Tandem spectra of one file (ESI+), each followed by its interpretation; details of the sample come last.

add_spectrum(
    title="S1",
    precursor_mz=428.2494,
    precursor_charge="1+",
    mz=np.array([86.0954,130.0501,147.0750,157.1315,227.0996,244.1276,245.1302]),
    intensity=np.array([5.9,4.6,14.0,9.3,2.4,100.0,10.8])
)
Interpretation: Likely formula C19H33N5O6 ([M+H]+, ion C19H34N5O6+). Class: Polypeptides. (p = 0.99). tR 0.9 min.
Ranked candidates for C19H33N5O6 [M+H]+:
  CCC(C)C(NC(=O)C(C)N)C(=O)N1CCCC1C(=O)NC(CCC(N)=O)C(=O)O (in silico) (0.14)
  CC(C)CC(NC(=O)C(C)N)C(=O)N1CCCC1C(=O)NC(CCC(N)=O)C(=O)O (in silico) (0.09)
  something else (0.77)
Fragment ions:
  244.1276 C10H18N3O4+
  130.0501 C5H8NO3+
  86.0954 C5H12N+

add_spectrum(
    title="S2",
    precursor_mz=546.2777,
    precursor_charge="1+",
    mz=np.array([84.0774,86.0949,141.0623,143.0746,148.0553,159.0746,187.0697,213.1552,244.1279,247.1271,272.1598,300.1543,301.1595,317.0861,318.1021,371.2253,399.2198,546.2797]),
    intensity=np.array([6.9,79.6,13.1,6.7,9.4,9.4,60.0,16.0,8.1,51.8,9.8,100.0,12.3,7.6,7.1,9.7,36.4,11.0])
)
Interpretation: Likely formula C23H39N5O10 ([M+H]+, ion C23H40N5O10+). (p = 0.96). tR 1.8 min.
Fragment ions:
  546.2797 C23H40N5O10+ (precursor)
  318.1021 C10H16N5O7+
  317.0861 C13H17O9+
  300.1543 C13H22N3O5+
  272.1598 C12H22N3O4+
  247.1271 C10H19N2O5+
  244.1279 C10H18N3O4+

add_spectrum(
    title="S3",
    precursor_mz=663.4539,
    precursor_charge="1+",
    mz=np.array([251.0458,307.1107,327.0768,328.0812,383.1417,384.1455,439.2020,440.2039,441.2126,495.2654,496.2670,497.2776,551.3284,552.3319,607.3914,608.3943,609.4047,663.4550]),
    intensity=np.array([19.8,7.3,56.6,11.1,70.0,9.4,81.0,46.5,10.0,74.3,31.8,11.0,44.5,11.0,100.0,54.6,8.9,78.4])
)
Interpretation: Level 2: Tris(2,4-di-tert-butylphenyl)phosphate | C42H63O4P | [M+H]+ | CC(C)(C)c1ccc(OP(=O)(Oc2ccc(C(C)(C)C)cc2C(C)(C)C)Oc2ccc(C(C)(C)C)cc2C(C)(C)C)c(C(C)(C)C)c1 Isomers are not excluded. (Organic phosphoric acids and derivatives). tR 9.6 min.
Fragment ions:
  663.4550 C42H64O4P+ (precursor)
  608.3943 C38H57O4P+•
  607.3914 C38H56O4P+
  551.3284 C34H48O4P+
  497.2776 C30H42O4P+
  495.2654 C30H40O4P+
  439.2020 C26H32O4P+
  383.1417 C22H24O4P+
  327.0768 C18H16O4P+

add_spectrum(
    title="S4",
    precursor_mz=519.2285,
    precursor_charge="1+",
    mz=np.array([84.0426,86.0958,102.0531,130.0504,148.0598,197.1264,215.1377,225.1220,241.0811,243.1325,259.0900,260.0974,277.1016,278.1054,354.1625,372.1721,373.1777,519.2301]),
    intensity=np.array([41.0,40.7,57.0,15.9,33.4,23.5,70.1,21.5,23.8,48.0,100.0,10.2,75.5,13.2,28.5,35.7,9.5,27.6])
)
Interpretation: Likely formula C21H34N4O11 ([M+H]+, ion C21H35N4O11+). Class: Polypeptides. (p = 0.98). tR 0.7 min.
Ranked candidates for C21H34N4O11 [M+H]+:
  CC(C)CC(NC(=O)C(N)CCC(=O)O)C(=O)NC(CCC(=O)O)C(=O)NC(CCC(=O)O)C(=O)O (in silico) (0.15)
  something else (0.85)
Fragment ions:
  519.2301 C21H35N4O11+ (precursor)
  277.1016 C10H17N2O7+
  260.0974 C7H18NO9+
  259.0900 C10H15N2O6+
  243.1325 C11H19N2O4+
  241.0811 C10H13N2O5+
  225.1220 C11H17N2O3+
  215.1377 C10H19N2O3+
  197.1264 C10H17N2O2+
  148.0598 C5H10NO4+
  130.0504 C5H8NO3+
  86.0958 C5H12N+

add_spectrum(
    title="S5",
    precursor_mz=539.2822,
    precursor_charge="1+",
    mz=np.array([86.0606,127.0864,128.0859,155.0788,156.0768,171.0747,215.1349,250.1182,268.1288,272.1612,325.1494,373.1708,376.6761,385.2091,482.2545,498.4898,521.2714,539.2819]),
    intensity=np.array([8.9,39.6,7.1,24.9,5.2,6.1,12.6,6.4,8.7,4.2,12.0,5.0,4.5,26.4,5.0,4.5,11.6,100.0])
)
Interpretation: Likely formula C24H38N6O8 ([M+H]+, ion C24H39N6O8+). Class: Polypeptides. (p = 0.94). tR 1.2 min.
Ranked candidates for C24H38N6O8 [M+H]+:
  CC(C)C(NC(=O)C1CCCN1C(=O)CNC(=O)C1CC(O)CN1C(=O)C1CCCN1C(=O)CN)C(=O)O (in silico) (0.20)
  something else (0.80)
Fragment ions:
  539.2819 C24H39N6O8+ (precursor)
  521.2714 C24H37N6O7+
  373.1708 C15H25N4O7+
  325.1494 C14H21N4O5+
  268.1288 C12H18N3O4+
  250.1182 C12H16N3O3+
  156.0768 C6H10N3O2+
  155.0788 C5H9N5O+•
  127.0864 C6H11N2O+
  86.0606 C4H8NO+

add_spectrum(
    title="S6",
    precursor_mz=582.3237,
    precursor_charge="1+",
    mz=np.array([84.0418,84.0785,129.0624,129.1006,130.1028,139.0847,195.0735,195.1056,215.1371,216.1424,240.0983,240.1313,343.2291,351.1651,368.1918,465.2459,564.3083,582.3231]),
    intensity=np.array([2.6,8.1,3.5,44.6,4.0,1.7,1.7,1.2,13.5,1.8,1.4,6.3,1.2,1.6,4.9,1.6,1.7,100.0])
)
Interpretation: Likely formula C26H43N7O8 ([M+H]+, ion C26H44N7O8+). Class: Polypeptides. (p = 0.99). tR 0.8 min.
Fragment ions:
  582.3231 C26H44N7O8+ (precursor)
  368.1918 C16H26N5O5+

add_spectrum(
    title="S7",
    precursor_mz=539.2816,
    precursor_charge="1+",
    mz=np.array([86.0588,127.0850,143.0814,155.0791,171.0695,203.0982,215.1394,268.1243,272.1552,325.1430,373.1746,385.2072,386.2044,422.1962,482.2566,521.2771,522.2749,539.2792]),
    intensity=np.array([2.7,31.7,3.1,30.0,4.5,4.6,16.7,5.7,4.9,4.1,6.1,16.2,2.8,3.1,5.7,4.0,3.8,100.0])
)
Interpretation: Likely formula C24H38N6O8 ([M+H]+, ion C24H39N6O8+). Class: Polypeptides. (p = 0.94). tR 1.2 min.
Ranked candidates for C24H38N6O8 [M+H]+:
  CC(C)C(NC(=O)C1CCCN1C(=O)CNC(=O)C1CC(O)CN1C(=O)C1CCCN1C(=O)CN)C(=O)O (in silico) (0.21)
  something else (0.79)
Fragment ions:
  539.2792 C24H39N6O8+ (precursor)
  522.2749 C24H38N6O7+•
  482.2566 C22H36N5O7+
  385.2072 C17H29N4O6+
  373.1746 C20H25N2O5+
  272.1552 C7H22N5O6+
  268.1243 C7H18N5O6+
  215.1394 C10H19N2O3+
  155.0791 C5H9N5O+•
  143.0814 C6H11N2O2+
  86.0588 C4H8NO+

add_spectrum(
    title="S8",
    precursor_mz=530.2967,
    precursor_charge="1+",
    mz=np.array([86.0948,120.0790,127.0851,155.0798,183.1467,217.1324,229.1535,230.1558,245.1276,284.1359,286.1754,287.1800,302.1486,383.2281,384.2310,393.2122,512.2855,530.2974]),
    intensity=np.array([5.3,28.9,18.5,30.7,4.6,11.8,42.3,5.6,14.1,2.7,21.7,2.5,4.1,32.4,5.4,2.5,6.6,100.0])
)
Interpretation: Likely formula C27H39N5O6 ([M+H]+, ion C27H40N5O6+). Class: Polypeptides. (p = 0.98). tR 2.6 min.
Ranked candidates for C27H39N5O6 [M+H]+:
  CCC(C)C(NC(=O)C1CCCN1C(=O)CNC(=O)C1CCCN1C(=O)C(N)Cc1ccccc1)C(=O)O (0.30)
  CC(C)CC(NC(=O)C1CCCN1C(=O)CNC(=O)C1CCCN1C(=O)C(N)Cc1ccccc1)C(=O)O (in silico) (0.07)
  something else (0.63)
Fragment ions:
  530.2974 C27H40N5O6+ (precursor)
  512.2855 C27H38N5O5+
  393.2122 C19H29N4O5+
  383.2281 C18H31N4O5+
  302.1486 C16H20N3O3+
  286.1754 C13H24N3O4+
  245.1276 C14H17N2O2+
  229.1535 C11H21N2O3+
  217.1324 C13H17N2O+

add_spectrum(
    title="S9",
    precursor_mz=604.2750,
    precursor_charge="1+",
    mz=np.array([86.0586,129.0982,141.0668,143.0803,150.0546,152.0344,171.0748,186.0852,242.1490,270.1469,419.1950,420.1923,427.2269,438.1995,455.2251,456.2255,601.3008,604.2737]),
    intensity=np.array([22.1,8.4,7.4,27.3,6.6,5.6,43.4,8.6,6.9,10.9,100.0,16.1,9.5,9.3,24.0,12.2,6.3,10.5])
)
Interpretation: Likely formula C24H41N7O9S ([M+H]+, ion C24H42N7O9S+). Class: Carboxylic acids and derivatives. (p = 0.96). tR 1.3 min.
Ranked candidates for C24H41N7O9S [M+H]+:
  CSCCC(NC(=O)C(NC(=O)CNC(=O)C1CC(O)CN1C(=O)C(CCC(N)=O)NC(=O)CN)C(C)C)C(=O)O (in silico) (0.17)
  something else (0.83)
Fragment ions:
  604.2737 C24H42N7O9S+ (precursor)
  419.1950 C17H31N4O6S+
  242.1490 C11H20N3O3+
  152.0344 C7H6NO3+
  143.0803 C6H11N2O2+

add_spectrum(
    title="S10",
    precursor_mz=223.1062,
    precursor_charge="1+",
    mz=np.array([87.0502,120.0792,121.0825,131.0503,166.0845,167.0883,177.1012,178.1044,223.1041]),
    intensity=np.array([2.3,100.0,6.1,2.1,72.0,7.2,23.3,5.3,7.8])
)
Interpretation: Putatively Glycyl-L-phenylalanine (C11H14N2O3, [M+H]+): NCC(=O)NC(Cc1ccccc1)C(=O)O. Belongs to Carboxylic acids and derivatives. tR 0.8 min.
Fragment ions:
  177.1012 C10H13N2O+
  166.0845 C9H12NO2+ (piece *NC(Cc1ccccc1)C(=O)O)
  120.0792 C8H10N+ phenylalanine immonium

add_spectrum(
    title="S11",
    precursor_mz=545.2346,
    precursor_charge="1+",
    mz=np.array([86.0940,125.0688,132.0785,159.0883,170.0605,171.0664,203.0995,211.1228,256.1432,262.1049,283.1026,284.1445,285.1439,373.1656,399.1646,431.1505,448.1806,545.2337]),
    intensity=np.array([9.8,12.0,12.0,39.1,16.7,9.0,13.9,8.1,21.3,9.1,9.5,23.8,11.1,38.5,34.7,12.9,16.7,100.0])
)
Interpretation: Likely formula C25H32N6O8 ([M+H]+, ion C25H33N6O8+). (p = 0.95). tR 1.3 min.
Ranked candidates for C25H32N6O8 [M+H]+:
  NC(=O)CCC(NC(=O)C(CC(=O)O)NC(=O)C(Cc1c[nH]c2ccccc12)NC(=O)C1CCCN1)C(=O)O (in silico) (0.21)
  something else (0.79)
Fragment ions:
  545.2337 C25H33N6O8+ (precursor)
  448.1806 C20H26N5O7+
  399.1646 C20H23N4O5+
  283.1026 C11H15N4O5+
  256.1432 C15H18N3O+
  211.1228 C14H15N2+
  171.0664 C9H7N4+
  170.0605 C11H8NO+

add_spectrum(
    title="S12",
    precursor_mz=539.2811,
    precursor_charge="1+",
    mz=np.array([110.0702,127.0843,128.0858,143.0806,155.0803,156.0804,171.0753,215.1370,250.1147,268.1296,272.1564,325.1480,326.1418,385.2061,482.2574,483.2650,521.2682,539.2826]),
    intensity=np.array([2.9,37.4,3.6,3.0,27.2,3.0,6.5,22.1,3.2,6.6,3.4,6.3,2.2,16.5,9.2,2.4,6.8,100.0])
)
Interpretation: Likely formula C24H38N6O8 ([M+H]+, ion C24H39N6O8+). Class: Polypeptides. (p = 0.96). tR 1.3 min.
Ranked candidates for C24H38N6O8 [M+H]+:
  CC(C)C(NC(=O)C1CCCN1C(=O)CNC(=O)C1CC(O)CN1C(=O)C1CCCN1C(=O)CN)C(=O)O (in silico) (0.21)
  something else (0.79)
Fragment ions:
  539.2826 C24H39N6O8+ (precursor)
  521.2682 C24H37N6O7+
  482.2574 C22H36N5O7+
  385.2061 C17H29N4O6+
  272.1564 C7H22N5O6+
  268.1296 C12H18N3O4+
  250.1147 C7H16N5O5+
  171.0753 C7H11N2O3+
  156.0804 C11H10N+
  155.0803 C7H11N2O2+
  143.0806 C6H11N2O2+
  110.0702 C5H8N3+

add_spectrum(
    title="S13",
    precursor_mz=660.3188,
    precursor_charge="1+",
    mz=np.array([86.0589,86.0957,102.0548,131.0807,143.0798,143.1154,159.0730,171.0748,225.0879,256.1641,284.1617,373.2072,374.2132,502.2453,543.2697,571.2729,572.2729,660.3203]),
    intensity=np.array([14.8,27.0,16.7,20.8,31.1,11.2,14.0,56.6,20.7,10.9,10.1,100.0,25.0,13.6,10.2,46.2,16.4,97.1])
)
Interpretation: Likely formula C27H45N7O12 ([M+H]+, ion C27H46N7O12+). (p = 0.92). tR 1.3 min.
Fragment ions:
  660.3203 C27H46N7O12+ (precursor)
  571.2729 C24H39N6O10+
  256.1641 C12H22N3O3+
  131.0807 C5H11N2O2+
  102.0548 C4H8NO2+
  86.0957 C5H12N+
  86.0589 C4H8NO+

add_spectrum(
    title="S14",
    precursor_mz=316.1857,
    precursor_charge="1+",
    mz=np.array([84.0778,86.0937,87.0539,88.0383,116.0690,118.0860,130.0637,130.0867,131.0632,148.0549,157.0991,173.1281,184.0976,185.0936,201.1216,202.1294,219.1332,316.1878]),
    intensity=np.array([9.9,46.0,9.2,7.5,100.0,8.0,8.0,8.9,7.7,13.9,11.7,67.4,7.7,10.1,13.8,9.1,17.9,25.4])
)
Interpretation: Likely formula C14H25N3O5 ([M+H]+, ion C14H26N3O5+). (p = 0.99). tR 1.4 min.
Ranked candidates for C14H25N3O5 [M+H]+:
  Leu-Ser-Pro, CC(C)CC(N)C(=O)NC(CO)C(=O)N1CCCC1C(=O)O (0.07)
  Ser-Ile-Pro, CCC(C)C(NC(=O)C(N)CO)C(=O)N1CCCC1C(=O)O (0.06)
  Ser-Leu-Pro, CC(C)CC(NC(=O)C(N)CO)C(=O)N1CCCC1C(=O)O (0.06)
  something else (0.81)
Fragment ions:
  316.1878 C14H26N3O5+ (precursor)
  219.1332 C9H19N2O4+
  201.1216 C9H17N2O3+
  185.0936 C11H11N3+•
  184.0976 C9H14NO3+
  173.1281 C8H17N2O2+
  130.0867 C6H12NO2+
  130.0637 C9H8N+
  118.0860 C5H12NO2+
  116.0690 C5H10NO2+
  88.0383 C3H6NO2+
  87.0539 C3H7N2O+

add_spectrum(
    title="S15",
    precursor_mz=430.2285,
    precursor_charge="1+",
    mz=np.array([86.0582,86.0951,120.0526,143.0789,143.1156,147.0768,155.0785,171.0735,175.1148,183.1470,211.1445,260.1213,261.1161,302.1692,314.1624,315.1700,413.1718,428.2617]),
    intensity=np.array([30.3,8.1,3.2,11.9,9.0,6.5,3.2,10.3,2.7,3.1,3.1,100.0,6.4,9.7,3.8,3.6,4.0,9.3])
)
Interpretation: Likely formula C18H31N5O7 ([M+H]+, ion C18H32N5O7+). Class: Carboxylic acids and derivatives. (p = 0.95). tR 1.3 min.
Ranked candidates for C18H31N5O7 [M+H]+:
  CC(C)CC(NC(=O)CN)C(=O)N1CC(O)CC1C(=O)NCC(=O)NC(C)C(=O)O (in silico) (0.08)
  CCC(C)C(NC(=O)CN)C(=O)N1CC(O)CC1C(=O)NCC(=O)NC(C)C(=O)O (in silico) (0.03)
  something else (0.89)
Fragment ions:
  302.1692 C13H24N3O5+
  171.0735 C5H9N5O2+•
  147.0768 C5H11N2O3+
  86.0951 C5H12N+

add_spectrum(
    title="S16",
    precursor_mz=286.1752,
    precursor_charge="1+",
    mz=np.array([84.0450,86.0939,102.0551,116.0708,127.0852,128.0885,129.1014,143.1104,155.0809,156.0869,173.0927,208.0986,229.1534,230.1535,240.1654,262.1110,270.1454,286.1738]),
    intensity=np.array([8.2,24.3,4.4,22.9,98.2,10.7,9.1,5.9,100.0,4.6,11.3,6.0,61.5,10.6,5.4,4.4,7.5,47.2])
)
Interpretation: Likely formula C13H23N3O4 ([M+H]+, ion C13H24N3O4+). Class: Polypeptides. (p = 0.96). tR 0.9 min.
Ranked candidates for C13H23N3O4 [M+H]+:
  Gly-Pro-Leu, CC(C)CC(NC(=O)C1CCCN1C(=O)CN)C(=O)O (0.23)
  Gly-Pro-Ile, CCC(C)C(NC(=O)C1CCCN1C(=O)CN)C(=O)O (0.22)
  something else (0.55)
Fragment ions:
  286.1738 C13H24N3O4+ (precursor)
  270.1454 C12H20N3O4+
  229.1534 C11H21N2O3+
  173.0927 C7H13N2O3+
  155.0809 C7H11N2O2+
  129.1014 C6H13N2O+
  127.0852 C6H11N2O+
  116.0708 C5H10NO2+
  102.0551 C4H8NO2+
  84.0450 C4H6NO+

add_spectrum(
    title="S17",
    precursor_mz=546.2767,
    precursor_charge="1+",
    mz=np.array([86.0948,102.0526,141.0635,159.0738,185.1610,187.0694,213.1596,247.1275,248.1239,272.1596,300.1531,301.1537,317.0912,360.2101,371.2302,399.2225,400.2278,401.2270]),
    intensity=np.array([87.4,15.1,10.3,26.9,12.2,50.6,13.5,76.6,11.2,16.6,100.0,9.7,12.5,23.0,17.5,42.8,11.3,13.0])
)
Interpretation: Likely formula C23H39N5O10 ([M+H]+, ion C23H40N5O10+). (p = 0.98). tR 1.8 min.
Fragment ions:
  317.0912 C7H17N4O10+
  300.1531 C13H22N3O5+
  272.1596 C12H22N3O4+
  248.1239 C9H18N3O5+
  247.1275 C10H19N2O5+
  213.1596 C11H21N2O2+

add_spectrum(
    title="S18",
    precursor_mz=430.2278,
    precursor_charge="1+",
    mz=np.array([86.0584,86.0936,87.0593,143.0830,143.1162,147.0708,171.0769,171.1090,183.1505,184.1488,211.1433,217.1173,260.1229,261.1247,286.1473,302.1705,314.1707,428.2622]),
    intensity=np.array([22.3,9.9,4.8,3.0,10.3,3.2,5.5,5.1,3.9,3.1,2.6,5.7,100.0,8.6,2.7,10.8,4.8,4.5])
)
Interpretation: Likely formula C18H31N5O7 ([M+H]+, ion C18H32N5O7+). Class: Carboxylic acids and derivatives. (p = 0.94). tR 1.3 min.
Fragment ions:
  314.1707 C14H24N3O5+
  302.1705 C13H24N3O5+
  260.1229 C10H18N3O5+
  217.1173 C9H17N2O4+
  171.0769 C7H11N2O3+

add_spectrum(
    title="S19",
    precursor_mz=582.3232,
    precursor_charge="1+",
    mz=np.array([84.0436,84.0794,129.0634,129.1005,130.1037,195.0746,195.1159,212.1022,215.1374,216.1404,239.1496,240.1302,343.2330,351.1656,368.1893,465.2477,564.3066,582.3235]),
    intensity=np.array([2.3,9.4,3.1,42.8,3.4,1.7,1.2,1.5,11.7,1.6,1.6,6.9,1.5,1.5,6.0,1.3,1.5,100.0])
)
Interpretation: Likely formula C26H43N7O8 ([M+H]+, ion C26H44N7O8+). Class: Polypeptides. (p = 0.99). tR 0.7 min.
Fragment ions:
  582.3235 C26H44N7O8+ (precursor)
  240.1302 C6H18N5O5+
  215.1374 C10H19N2O3+
  84.0794 C5H10N+
  84.0436 C4H6NO+

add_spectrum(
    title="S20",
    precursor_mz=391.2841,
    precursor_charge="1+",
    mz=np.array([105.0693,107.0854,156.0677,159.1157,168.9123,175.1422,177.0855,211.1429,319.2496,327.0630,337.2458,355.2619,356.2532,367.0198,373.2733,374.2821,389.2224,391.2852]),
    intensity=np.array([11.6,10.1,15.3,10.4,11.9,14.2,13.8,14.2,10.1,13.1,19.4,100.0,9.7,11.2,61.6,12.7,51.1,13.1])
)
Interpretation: Composition C24H39O4+; not identified further. Class: Steroids and steroid derivatives. (p = 1.00). tR 3.7 min.
Fragment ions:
  391.2852 C24H39O4+ (precursor)
  374.2821 C24H38O3+•
  373.2733 C24H37O3+
  355.2619 C24H35O2+
  159.1157 C12H15+
  107.0854 C8H11+
  105.0693 C8H9+

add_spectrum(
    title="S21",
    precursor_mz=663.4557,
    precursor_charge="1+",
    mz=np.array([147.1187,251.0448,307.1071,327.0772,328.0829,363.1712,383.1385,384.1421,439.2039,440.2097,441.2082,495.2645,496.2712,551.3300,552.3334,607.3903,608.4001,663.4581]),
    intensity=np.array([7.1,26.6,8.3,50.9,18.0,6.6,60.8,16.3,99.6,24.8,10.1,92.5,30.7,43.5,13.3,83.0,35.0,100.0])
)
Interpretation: C42H63O4P, seen as [M+H]+. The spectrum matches Tris(2,4-di-tert-butylphenyl)phosphate, CC(C)(C)c1ccc(OP(=O)(Oc2ccc(C(C)(C)C)cc2C(C)(C)C)Oc2ccc(C(C)(C)C)cc2C(C)(C)C)c(C(C)(C)C)c1 (MSI level 2). Belongs to Organic acids and derivatives > Organic phosphoric acids and derivatives. tR 9.5 min.
Fragment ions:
  663.4581 C42H64O4P+ (precursor)
  608.4001 C38H57O4P+•
  607.3903 C38H56O4P+
  551.3300 C34H48O4P+
  496.2712 C30H41O4P+•
  495.2645 C30H40O4P+
  439.2039 C26H32O4P+
  383.1385 C22H24O4P+

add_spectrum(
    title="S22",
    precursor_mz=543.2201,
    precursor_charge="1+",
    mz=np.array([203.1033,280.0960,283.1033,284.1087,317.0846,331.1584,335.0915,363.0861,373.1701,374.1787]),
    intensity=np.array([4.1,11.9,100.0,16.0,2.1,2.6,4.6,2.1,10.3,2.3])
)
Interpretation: Composition C28H32N4NaO6+; not identified further. Class: Carboxylic acids and derivatives. (p = 0.98). tR 1.5 min.
Fragment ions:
  280.0960 C17H14NO3+

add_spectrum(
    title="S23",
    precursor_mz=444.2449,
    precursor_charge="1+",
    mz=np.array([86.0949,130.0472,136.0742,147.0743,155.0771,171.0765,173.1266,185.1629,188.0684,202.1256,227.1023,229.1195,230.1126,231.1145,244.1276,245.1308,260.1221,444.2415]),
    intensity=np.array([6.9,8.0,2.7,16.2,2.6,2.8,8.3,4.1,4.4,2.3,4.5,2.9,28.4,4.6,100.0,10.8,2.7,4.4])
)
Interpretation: Likely formula C19H33N5O7 ([M+H]+, ion C19H34N5O7+). (p = 0.96). tR 0.9 min.
Ranked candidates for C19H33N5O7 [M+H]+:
  CCC(C)C(NC(=O)C(N)CO)C(=O)N1CCCC1C(=O)NC(CCC(N)=O)C(=O)O (in silico) (0.09)
  CC(C)CC(NC(=O)C(N)CO)C(=O)N1CCCC1C(=O)NC(CCC(N)=O)C(=O)O (in silico) (0.06)
  something else (0.85)
Fragment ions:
  444.2415 C19H34N5O7+ (precursor)
  244.1276 C10H18N3O4+
  230.1126 C9H16N3O4+
  227.1023 C10H15N2O4+
  86.0949 C5H12N+

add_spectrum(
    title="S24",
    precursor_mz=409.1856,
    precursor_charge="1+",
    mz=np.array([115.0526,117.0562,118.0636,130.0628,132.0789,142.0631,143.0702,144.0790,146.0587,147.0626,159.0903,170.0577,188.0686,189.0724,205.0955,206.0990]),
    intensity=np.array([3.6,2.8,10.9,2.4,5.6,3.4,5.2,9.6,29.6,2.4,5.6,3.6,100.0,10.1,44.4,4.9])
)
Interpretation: Composition C22H25N4O4+; not identified further. Class: Indoles and derivatives. (p = 0.99). tR 0.8 min.
Ranked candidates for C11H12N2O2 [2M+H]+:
  Tryptophan, NC(Cc1c[nH]c2ccccc12)C(=O)O (0.30)
  something else (0.70)
Fragment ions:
  205.0955 C11H13N2O2+
  159.0903 C10H11N2+
  146.0587 C9H8NO+
  143.0702 C7H11O3+
  118.0636 C8H8N+

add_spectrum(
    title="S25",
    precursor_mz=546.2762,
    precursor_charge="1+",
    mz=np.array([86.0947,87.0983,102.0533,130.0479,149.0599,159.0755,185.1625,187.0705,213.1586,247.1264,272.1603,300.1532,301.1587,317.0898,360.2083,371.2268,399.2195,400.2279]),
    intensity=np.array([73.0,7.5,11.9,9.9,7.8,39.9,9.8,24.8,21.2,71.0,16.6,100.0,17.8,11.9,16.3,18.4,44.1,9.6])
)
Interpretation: Likely formula C23H39N5O10 ([M+H]+, ion C23H40N5O10+). (p = 0.97). tR 1.8 min.
Fragment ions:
  400.2279 C15H34N3O9+
  360.2083 C11H30N5O8+
  300.1532 C13H22N3O5+
  272.1603 C12H22N3O4+
  213.1586 C11H21N2O2+
  187.0705 C7H11N2O4+
  159.0755 C6H11N2O3+
  149.0599 C9H9O2+

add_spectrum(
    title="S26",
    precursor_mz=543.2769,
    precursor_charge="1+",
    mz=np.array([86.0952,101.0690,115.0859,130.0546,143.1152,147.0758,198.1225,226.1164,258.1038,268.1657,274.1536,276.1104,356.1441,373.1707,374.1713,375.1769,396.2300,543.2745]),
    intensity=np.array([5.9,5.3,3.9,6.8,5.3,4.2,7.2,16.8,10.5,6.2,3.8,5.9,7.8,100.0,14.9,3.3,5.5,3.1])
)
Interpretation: Likely formula C23H38N6O9 ([M+H]+, ion C23H39N6O9+). (p = 0.95). tR 1.9 min.
Ranked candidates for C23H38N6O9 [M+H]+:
  CCC(C)C(NC(=O)CN)C(=O)N1CCCC1C(=O)NC(CCC(N)=O)C(=O)NC(CCC(=O)O)C(=O)O (in silico) (0.12)
  CC(C)CC(NC(=O)CN)C(=O)N1CCCC1C(=O)NC(CCC(N)=O)C(=O)NC(CCC(=O)O)C(=O)O (in silico) (0.09)
  something else (0.79)
Fragment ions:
  543.2745 C23H39N6O9+ (precursor)
  396.2300 C16H34N3O8+
  373.1707 C15H25N4O7+
  356.1441 C15H22N3O7+
  268.1657 C13H22N3O3+
  198.1225 C9H16N3O2+
  147.0758 C5H11N2O3+
  86.0952 C5H12N+

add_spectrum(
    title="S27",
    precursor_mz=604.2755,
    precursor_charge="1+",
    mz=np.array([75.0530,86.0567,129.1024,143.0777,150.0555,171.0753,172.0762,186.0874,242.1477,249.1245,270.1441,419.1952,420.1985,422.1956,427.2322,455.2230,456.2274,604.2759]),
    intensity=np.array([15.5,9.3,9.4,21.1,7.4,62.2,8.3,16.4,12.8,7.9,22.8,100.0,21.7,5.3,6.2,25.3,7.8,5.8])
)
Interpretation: Likely formula C24H41N7O9S ([M+H]+, ion C24H42N7O9S+). Class: Carboxylic acids and derivatives. (p = 0.98). tR 1.3 min.
Ranked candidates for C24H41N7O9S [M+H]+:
  CSCCC(NC(=O)C(NC(=O)CNC(=O)C1CC(O)CN1C(=O)C(CCC(N)=O)NC(=O)CN)C(C)C)C(=O)O (in silico) (0.17)
  something else (0.83)
Fragment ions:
  604.2759 C24H42N7O9S+ (precursor)
  419.1952 C17H31N4O6S+
  186.0874 C7H12N3O3+
  171.0753 C7H11N2O3+
  129.1024 C6H13N2O+

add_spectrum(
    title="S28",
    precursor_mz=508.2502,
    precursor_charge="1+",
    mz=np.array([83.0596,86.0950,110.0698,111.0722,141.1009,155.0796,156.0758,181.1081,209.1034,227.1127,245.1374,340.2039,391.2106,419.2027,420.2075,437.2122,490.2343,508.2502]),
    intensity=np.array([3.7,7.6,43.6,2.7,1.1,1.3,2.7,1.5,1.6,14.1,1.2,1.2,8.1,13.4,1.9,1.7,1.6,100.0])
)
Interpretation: Likely formula C22H33N7O7 ([M+H]+, ion C22H34N7O7+). Class: Polypeptides. (p = 0.93). tR 2.0 min.
Ranked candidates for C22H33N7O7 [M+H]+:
  CCC(C)C(NC(=O)CNC(=O)C1CCC(=O)N1)C(=O)NC(Cc1cnc[nH]1)C(=O)NC(C)C(=O)O (in silico) (0.21)
  something else (0.79)
Fragment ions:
  508.2502 C22H34N7O7+ (precursor)
  419.2027 C19H27N6O5+
  156.0758 C6H10N3O2+
  110.0698 C5H8N3+
  86.0950 C5H12N+
  83.0596 C4H7N2+

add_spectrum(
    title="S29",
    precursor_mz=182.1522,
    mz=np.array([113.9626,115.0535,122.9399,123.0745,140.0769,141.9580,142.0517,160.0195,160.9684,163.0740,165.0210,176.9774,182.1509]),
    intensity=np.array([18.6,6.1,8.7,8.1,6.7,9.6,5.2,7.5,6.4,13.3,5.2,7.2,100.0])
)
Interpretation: Unassigned. tR 3.0 min.

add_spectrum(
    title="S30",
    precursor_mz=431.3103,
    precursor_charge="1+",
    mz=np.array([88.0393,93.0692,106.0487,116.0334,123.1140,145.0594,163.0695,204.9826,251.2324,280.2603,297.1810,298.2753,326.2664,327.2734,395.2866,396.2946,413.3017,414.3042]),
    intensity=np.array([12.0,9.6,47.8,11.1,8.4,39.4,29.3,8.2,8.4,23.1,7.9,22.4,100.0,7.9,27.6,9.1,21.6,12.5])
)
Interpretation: Likely formula C22H42N2O6 ([M+H]+, ion C22H43N2O6+). Class: Carboxylic acids and derivatives. (p = 0.94). tR 4.7 min.
Ranked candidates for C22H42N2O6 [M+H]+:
  N-3-hydroxy-13-methyl-hexadecanoyl glycyl-serine, CC(C)CCCCCCCCCCCC(O)CC(=O)NCC(=O)NC(CO)C(=O)O (0.46)
  CCCCCCCCCCCCCCC(O)CC(=O)NCC(=O)NC(CO)C(=O)O (in silico) (0.04)
  something else (0.50)
Fragment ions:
  413.3017 C22H41N2O5+
  395.2866 C22H39N2O4+
  326.2664 C19H36NO3+
  298.2753 C18H36NO2+
  145.0594 C5H9N2O3+
  116.0334 C4H6NO3+
  106.0487 C3H8NO3+
  93.0692 C7H9+
  88.0393 C3H6NO2+

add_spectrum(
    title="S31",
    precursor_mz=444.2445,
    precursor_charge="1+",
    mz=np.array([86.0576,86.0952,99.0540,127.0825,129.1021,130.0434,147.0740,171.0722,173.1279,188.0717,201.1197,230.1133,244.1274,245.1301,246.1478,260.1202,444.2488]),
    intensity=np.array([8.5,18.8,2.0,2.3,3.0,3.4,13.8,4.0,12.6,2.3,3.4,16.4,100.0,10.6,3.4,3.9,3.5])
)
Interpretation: Likely formula C19H33N5O7 ([M+H]+, ion C19H34N5O7+). (p = 0.93). tR 0.9 min.
Ranked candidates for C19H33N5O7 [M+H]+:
  CCC(C)C(NC(=O)C(N)CO)C(=O)N1CCCC1C(=O)NC(CCC(N)=O)C(=O)O (in silico) (0.09)
  CC(C)CC(NC(=O)C(N)CO)C(=O)N1CCCC1C(=O)NC(CCC(N)=O)C(=O)O (in silico) (0.06)
  something else (0.85)
Fragment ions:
  444.2488 C19H34N5O7+ (precursor)
  244.1274 C10H18N3O4+
  230.1133 C9H16N3O4+
  173.1279 C8H17N2O2+
  86.0952 C5H12N+

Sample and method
Source given for the study: Homo sapiens
Mass spectrometer: maXis
Study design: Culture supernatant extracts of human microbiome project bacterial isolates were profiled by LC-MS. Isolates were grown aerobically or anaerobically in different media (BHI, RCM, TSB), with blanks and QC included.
Setting: anaerobic
Strain: Bacteroides sp. 4 1 36
Material: culture supernatant
Medium: brain heart infusion broth
Extract: SPE, 100% methanol elution
Method: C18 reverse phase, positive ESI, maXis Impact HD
Dataset: HMP cultures full set
Repository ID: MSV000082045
